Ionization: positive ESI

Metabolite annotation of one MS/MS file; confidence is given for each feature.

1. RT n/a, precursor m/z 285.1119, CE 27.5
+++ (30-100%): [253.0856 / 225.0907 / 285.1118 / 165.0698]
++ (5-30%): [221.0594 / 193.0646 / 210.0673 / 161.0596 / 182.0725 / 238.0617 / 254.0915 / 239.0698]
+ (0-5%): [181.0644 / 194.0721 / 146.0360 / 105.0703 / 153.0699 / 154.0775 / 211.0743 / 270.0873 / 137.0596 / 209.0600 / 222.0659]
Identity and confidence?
Ion formula C17H17O4+; adduct and structure open. (p = 1.00).
Assigned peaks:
- 161.0596: C10H9O2+
- 165.0698: C13H9+
- 181.0644: C13H9O+
- 182.0725: C13H10O+•
- 193.0646: C14H9O+ (loss of C3H8O3)
- 210.0673: C14H10O2+•
- 221.0594: C15H9O2+ (loss of C2H8O2)
- 225.0907: C15H13O2+ (loss of C2H4O2)
- 239.0698: C15H11O3+ (loss of C2H6O)
- 253.0856: C16H13O3+ (loss of CH4O)
- 285.1118: C17H17O4+ (precursor)

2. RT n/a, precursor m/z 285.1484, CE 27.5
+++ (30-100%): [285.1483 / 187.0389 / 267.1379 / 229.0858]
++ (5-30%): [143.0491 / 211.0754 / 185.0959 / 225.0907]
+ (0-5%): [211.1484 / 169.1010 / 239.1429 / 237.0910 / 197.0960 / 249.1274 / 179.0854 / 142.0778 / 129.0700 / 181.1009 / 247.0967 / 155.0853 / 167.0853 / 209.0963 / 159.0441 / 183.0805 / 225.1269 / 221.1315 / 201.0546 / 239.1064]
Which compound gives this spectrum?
Ion formula C18H21O3+; adduct and structure open. (p = 1.00).
Assigned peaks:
- 129.0700: C10H9+
- 143.0491: C10H7O+
- 155.0853: C12H11+
- 159.0441: C10H7O2+
- 167.0853: C13H11+
- 169.1010: C13H13+
- 179.0854: C14H11+
- 181.1009: C14H13+
- 183.0805: C13H11O+
- 185.0959: C13H13O+
- 187.0389: C11H7O3+ (loss of C7H14)
- 197.0960: C14H13O+ (loss of C4H8O2)
- 201.0546: C12H9O3+ (loss of C6H12)
- 209.0963: C15H13O+ (loss of C3H8O2)
- 211.0754: C14H11O2+ (loss of C4H10O)
- 211.1484: C16H19+ (loss of C2H2O3)
- 225.0907: C15H13O2+ (loss of C3H8O)
- 225.1269: C16H17O+ (loss of C2H4O2)
- 229.0858: C14H13O3+ (loss of C4H8)
- 237.0910: C16H13O2+ (loss of C2H8O)
- 239.1064: C16H15O2+ (loss of C2H6O)
- 239.1429: C17H19O+ (loss of CH2O2)
- 249.1274: C18H17O+ (loss of 2 H2O)
- 267.1379: C18H19O2+ (loss of H2O)
- 285.1483: C18H21O3+ (precursor)

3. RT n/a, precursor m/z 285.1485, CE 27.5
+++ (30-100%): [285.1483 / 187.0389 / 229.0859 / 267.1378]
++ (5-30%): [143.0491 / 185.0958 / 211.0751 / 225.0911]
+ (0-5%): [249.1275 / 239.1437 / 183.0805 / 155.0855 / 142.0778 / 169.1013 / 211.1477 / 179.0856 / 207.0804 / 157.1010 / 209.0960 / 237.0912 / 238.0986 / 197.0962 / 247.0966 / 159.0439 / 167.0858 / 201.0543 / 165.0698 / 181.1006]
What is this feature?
Ion formula C18H21O3+; adduct and structure open. (p = 1.00).
Assigned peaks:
- 143.0491: C10H7O+
- 155.0855: C12H11+
- 157.1010: C12H13+
- 159.0439: C10H7O2+
- 167.0858: C13H11+
- 169.1013: C13H13+
- 179.0856: C14H11+
- 183.0805: C13H11O+
- 185.0958: C13H13O+
- 187.0389: C11H7O3+ (loss of C7H14)
- 197.0962: C14H13O+ (loss of C4H8O2)
- 207.0804: C15H11O+ (loss of C3H10O2)
- 209.0960: C15H13O+ (loss of C3H8O2)
- 211.0751: C14H11O2+ (loss of C4H10O)
- 211.1477: C16H19+ (loss of C2H2O3)
- 225.0911: C15H13O2+ (loss of C3H8O)
- 229.0859: C14H13O3+ (loss of C4H8)
- 237.0912: C16H13O2+ (loss of C2H8O)
- 239.1437: C17H19O+ (loss of CH2O2)
- 249.1275: C18H17O+ (loss of 2 H2O)
- 267.1378: C18H19O2+ (loss of H2O)
- 285.1483: C18H21O3+ (precursor)

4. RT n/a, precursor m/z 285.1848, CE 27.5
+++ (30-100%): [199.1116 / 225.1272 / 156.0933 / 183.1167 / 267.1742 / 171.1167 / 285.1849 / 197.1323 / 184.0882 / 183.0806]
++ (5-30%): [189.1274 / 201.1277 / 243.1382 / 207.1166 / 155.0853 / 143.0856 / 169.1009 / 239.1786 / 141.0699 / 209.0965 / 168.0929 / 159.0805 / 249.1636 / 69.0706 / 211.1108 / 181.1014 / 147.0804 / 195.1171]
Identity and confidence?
Ion formula C19H25O2+; adduct and structure open. (p = 1.00).
Assigned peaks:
- 69.0706: C5H9+
- 141.0699: C11H9+
- 143.0856: C11H11+
- 147.0804: C10H11O+
- 155.0853: C12H11+
- 156.0933: C12H12+•
- 159.0805: C11H11O+
- 168.0929: C13H12+•
- 169.1009: C13H13+
- 171.1167: C13H15+
- 181.1014: C14H13+
- 183.0806: C13H11O+
- 183.1167: C14H15+
- 184.0882: C13H12O+•
- 189.1274: C13H17O+ (loss of C6H8O)
- 195.1171: C15H15+ (loss of C4H10O2)
- 197.1323: C15H17+ (loss of C4H8O2)
- 199.1116: C14H15O+ (loss of C5H10O)
- 201.1277: C14H17O+ (loss of C5H8O)
- 207.1166: C16H15+ (loss of C3H10O2)
- 225.1272: C16H17O+ (loss of C3H8O)
- 243.1382: C16H19O2+ (loss of C3H6)
- 249.1636: C19H21+ (loss of 2 H2O)
- 267.1742: C19H23O+ (loss of H2O)
- 285.1849: C19H25O2+ (precursor)

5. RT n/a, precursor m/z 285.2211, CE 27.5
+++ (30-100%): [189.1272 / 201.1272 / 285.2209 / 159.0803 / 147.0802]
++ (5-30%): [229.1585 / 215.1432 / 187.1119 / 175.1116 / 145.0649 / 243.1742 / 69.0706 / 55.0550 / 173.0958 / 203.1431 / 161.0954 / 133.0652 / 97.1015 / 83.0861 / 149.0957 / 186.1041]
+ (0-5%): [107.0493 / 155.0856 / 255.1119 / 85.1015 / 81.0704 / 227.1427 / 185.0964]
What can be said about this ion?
Ion formula C20H29O+; adduct and structure open. Likely class: Prenol lipids. (p = 1.00).
Assigned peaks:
- 55.0550: C4H7+
- 69.0706: C5H9+
- 81.0704: C6H9+
- 83.0861: C6H11+
- 85.1015: C6H13+
- 97.1015: C7H13+
- 107.0493: C7H7O+
- 133.0652: C9H9O+
- 145.0649: C10H9O+
- 147.0802: C10H11O+
- 149.0957: C10H13O+
- 155.0856: C12H11+
- 159.0803: C11H11O+
- 161.0954: C11H13O+
- 173.0958: C12H13O+
- 175.1116: C12H15O+
- 187.1119: C13H15O+ (loss of C7H14)
- 189.1272: C13H17O+ (loss of C7H12)
- 201.1272: C14H17O+ (loss of C6H12)
- 203.1431: C14H19O+ (loss of C6H10)
- 215.1432: C15H19O+ (loss of C5H10)
- 229.1585: C16H21O+ (loss of C4H8)
- 243.1742: C17H23O+ (loss of C3H6)
- 285.2209: C20H29O+ (precursor)

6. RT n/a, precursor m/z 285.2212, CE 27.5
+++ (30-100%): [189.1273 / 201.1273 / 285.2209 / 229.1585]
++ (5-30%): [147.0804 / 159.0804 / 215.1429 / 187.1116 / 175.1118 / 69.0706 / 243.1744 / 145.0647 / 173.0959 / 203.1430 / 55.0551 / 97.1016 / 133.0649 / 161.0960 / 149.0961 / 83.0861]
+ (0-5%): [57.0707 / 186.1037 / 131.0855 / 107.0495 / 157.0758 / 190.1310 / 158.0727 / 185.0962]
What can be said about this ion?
Ion formula C20H29O+; adduct and structure open. Likely class: Prenol lipids. (p = 1.00).
Assigned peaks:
- 55.0551: C4H7+
- 57.0707: C4H9+
- 69.0706: C5H9+
- 83.0861: C6H11+
- 97.1016: C7H13+
- 133.0649: C9H9O+
- 145.0647: C10H9O+
- 147.0804: C10H11O+
- 149.0961: C10H13O+
- 159.0804: C11H11O+
- 161.0960: C11H13O+
- 173.0959: C12H13O+
- 175.1118: C12H15O+
- 187.1116: C13H15O+ (loss of C7H14)
- 189.1273: C13H17O+ (loss of C7H12)
- 201.1273: C14H17O+ (loss of C6H12)
- 203.1430: C14H19O+ (loss of C6H10)
- 215.1429: C15H19O+ (loss of C5H10)
- 229.1585: C16H21O+ (loss of C4H8)
- 243.1744: C17H23O+ (loss of C3H6)
- 285.2209: C20H29O+ (precursor)

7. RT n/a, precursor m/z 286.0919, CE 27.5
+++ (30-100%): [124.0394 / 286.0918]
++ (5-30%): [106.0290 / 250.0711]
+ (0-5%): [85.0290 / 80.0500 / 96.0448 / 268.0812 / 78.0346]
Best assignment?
Ion formula C12H16NO7+; adduct and structure open. Likely class: Pyridines and derivatives. (p = 1.00).
Assigned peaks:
- 106.0290: C6H4NO+
- 124.0394: C6H6NO2+
- 250.0711: C12H12NO5+ (loss of 2 H2O)
- 286.0918: C12H16NO7+ (precursor)
Chance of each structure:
- Buchananine, O=C(OCC1OC(O)C(O)C(O)C1O)c1cccnc1 as [M+H]+ (0.25)
- O=CC(O)C(O)C(O)C(O)COC(=O)c1ccncc1 as [M+H]+ (0.06)
- O=CC(O)C(O)C(O)C(O)COC(=O)c1cccnc1 as [M+H]+ (0.05)
- N-Glucosylnicotinate, O=C(O)c1ccc[n+](C2OC(CO)C(O)C(O)C2O)c1 as [M]+ (0.03)
- other (0.61)

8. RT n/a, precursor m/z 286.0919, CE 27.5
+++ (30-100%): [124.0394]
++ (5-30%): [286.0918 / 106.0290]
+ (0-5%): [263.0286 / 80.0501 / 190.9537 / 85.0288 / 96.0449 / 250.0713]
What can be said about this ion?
Ion formula C12H16NO7+; adduct and structure open. (p = 1.00).
Assigned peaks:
- 106.0290: C6H4NO+
- 124.0394: C6H6NO2+
- 286.0918: C12H16NO7+ (precursor)
Chance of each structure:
- Buchananine, O=C(OCC1OC(O)C(O)C(O)C1O)c1cccnc1 as [M+H]+ (0.25)
- O=CC(O)C(O)C(O)C(O)COC(=O)c1ccncc1 as [M+H]+ (0.06)
- O=CC(O)C(O)C(O)C(O)COC(=O)c1cccnc1 as [M+H]+ (0.05)
- N-Glucosylnicotinate, O=C(O)c1ccc[n+](C2OC(CO)C(O)C(O)C2O)c1 as [M]+ (0.03)
- other (0.61)

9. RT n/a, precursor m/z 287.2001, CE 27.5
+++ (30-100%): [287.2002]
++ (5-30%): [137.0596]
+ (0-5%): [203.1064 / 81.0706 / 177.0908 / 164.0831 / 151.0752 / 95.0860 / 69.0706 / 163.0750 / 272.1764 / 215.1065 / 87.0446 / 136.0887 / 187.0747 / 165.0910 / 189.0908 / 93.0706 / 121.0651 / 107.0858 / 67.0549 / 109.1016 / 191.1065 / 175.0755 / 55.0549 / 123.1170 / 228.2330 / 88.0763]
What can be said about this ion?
Ion formula C19H27O2+; adduct and structure open. (p = 0.99).
Assigned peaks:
- 55.0549: C4H7+
- 67.0549: C5H7+
- 69.0706: C5H9+
- 81.0706: C6H9+
- 87.0446: C4H7O2+
- 93.0706: C7H9+
- 95.0860: C7H11+
- 107.0858: C8H11+
- 109.1016: C8H13+
- 121.0651: C8H9O+
- 123.1170: C9H15+
- 136.0887: C9H12O+•
- 137.0596: C8H9O2+
- 151.0752: C9H11O2+
- 163.0750: C10H11O2+
- 164.0831: C10H12O2+•
- 165.0910: C10H13O2+
- 175.0755: C11H11O2+
- 177.0908: C11H13O2+
- 187.0747: C12H11O2+
- 189.0908: C12H13O2+ (loss of C7H14)
- 191.1065: C12H15O2+ (loss of C7H12)
- 203.1064: C13H15O2+ (loss of C6H12)
- 215.1065: C14H15O2+ (loss of C5H12)
- 287.2002: C19H27O2+ (precursor)

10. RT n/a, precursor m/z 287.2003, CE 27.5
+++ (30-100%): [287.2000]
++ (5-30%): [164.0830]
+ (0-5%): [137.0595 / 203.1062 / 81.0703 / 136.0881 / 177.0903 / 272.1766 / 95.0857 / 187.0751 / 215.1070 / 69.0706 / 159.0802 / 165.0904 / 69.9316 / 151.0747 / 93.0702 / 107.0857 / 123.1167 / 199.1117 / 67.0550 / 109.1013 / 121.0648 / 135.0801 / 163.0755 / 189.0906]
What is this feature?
Ion formula C19H27O2+; adduct and structure open. (p = 0.99).
Assigned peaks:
- 67.0550: C5H7+
- 69.0706: C5H9+
- 81.0703: C6H9+
- 93.0702: C7H9+
- 95.0857: C7H11+
- 107.0857: C8H11+
- 109.1013: C8H13+
- 121.0648: C8H9O+
- 123.1167: C9H15+
- 135.0801: C9H11O+
- 136.0881: C9H12O+•
- 137.0595: C8H9O2+
- 151.0747: C9H11O2+
- 159.0802: C11H11O+
- 163.0755: C10H11O2+
- 164.0830: C10H12O2+•
- 165.0904: C10H13O2+
- 177.0903: C11H13O2+
- 187.0751: C12H11O2+
- 189.0906: C12H13O2+ (loss of C7H14)
- 199.1117: C14H15O+ (loss of C5H12O)
- 203.1062: C13H15O2+ (loss of C6H12)
- 215.1070: C14H15O2+ (loss of C5H12)
- 272.1766: C18H24O2+•
- 287.2000: C19H27O2+ (precursor)

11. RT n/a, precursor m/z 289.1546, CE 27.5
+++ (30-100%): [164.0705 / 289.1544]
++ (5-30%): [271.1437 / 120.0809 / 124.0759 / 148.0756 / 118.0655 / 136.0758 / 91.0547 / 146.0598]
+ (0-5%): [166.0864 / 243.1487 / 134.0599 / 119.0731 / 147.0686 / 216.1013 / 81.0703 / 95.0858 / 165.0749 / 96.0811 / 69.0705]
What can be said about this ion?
Ion formula C16H21N2O3+; adduct and structure open. (p = 0.99).
Assigned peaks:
- 91.0547: C7H7+
- 118.0655: C8H8N+
- 120.0809: C8H10N+
- 124.0759: C7H10NO+
- 134.0599: C8H8NO+
- 136.0758: C8H10NO+
- 146.0598: C9H8NO+
- 148.0756: C9H10NO+
- 164.0705: C9H10NO2+
- 166.0864: C9H12NO2+
- 243.1487: C15H19N2O+ (loss of CH2O2)
- 271.1437: C16H19N2O2+ (loss of H2O)
- 289.1544: C16H21N2O3+ (precursor)

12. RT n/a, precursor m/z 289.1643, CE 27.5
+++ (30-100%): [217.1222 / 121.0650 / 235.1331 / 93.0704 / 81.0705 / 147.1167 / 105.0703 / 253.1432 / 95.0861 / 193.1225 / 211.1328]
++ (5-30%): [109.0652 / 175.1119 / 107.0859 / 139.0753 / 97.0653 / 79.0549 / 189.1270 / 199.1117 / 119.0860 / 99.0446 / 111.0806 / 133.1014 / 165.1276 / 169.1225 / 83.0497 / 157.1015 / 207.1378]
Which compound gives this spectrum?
Ion C14H25O6+, likely [M+H]+ of C14H24O6; structure open. (p = 0.98).
Assigned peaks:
- 79.0549: C6H7+
- 81.0705: C6H9+
- 83.0497: C5H7O+
- 93.0704: C7H9+
- 95.0861: C7H11+
- 97.0653: C6H9O+
- 99.0446: C5H7O2+
- 105.0703: C8H9+
- 107.0859: C8H11+
- 109.0652: C7H9O+
- 111.0806: C7H11O+
- 119.0860: C9H11+
- 121.0650: C8H9O+
- 133.1014: C10H13+
- 139.0753: C8H11O2+
- 147.1167: C11H15+
- 157.1015: C12H13+
- 165.1276: C11H17O+
- 169.1225: C10H17O2+
- 175.1119: C12H15O+
- 189.1270: C13H17O+
- 193.1225: C12H17O2+ (loss of C2H8O4)
- 199.1117: C14H15O+ (loss of H10O5)
- 207.1378: C13H19O2+ (loss of CH6O4)
- 211.1328: C12H19O3+ (loss of C2H6O3)
- 217.1222: C14H17O2+ (loss of H8O4)
- 235.1331: C14H19O3+ (loss of 3 H2O)
- 253.1432: C14H21O4+ (loss of 2 H2O)
Chance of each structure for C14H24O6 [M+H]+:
- 3,10-dihydroxy-4,9-dimethyldodec-6-enedioic acid, CC(CC=CCC(C)C(O)CC(=O)O)C(O)CC(=O)O (0.30)
- other (0.70)
